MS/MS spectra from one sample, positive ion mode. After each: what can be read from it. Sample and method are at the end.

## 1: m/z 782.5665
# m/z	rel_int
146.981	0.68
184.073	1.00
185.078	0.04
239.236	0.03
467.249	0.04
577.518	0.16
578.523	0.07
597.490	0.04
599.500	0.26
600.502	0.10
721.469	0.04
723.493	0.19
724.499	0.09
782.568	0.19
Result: Composition C42H82NNaO8P+; not identified further. Retention 7.7 min.

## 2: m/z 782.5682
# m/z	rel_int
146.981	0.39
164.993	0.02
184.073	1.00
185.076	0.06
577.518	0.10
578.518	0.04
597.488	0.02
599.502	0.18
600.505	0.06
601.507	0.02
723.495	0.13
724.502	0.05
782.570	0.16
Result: Composition C42H82NNaO8P+; not identified further. Retention 8.2 min.

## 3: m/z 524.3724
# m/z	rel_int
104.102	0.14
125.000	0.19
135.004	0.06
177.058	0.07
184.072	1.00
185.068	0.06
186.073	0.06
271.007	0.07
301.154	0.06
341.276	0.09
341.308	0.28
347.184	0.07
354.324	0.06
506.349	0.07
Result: Composition C26H55NO7P+; not identified further. Likely class: Glycerophospholipids. Retention 6.5 min.

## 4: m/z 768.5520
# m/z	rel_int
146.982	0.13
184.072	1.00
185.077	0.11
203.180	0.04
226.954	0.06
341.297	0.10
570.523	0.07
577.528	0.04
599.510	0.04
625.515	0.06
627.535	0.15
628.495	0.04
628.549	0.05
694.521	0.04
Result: Composition C43H79NO8P+; not identified further. Retention 8.6 min.

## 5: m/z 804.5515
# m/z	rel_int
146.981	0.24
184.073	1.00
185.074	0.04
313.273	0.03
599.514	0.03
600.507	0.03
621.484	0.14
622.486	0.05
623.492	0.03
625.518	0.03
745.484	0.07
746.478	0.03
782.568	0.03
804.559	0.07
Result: [M+H]+ of PC 38:7, C46H78NO8P. Retention 8.2 min.

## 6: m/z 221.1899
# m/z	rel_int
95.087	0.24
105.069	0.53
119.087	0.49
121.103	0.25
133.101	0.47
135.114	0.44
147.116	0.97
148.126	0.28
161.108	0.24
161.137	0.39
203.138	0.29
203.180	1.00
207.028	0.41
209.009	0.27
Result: Composition C15H25O+; not identified further. Likely class: Prenol lipids. Retention 4.8 min.

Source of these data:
Instrument: maXis
Method: positive mode LC-MS/MS, maXis
Run type: blank
Dataset: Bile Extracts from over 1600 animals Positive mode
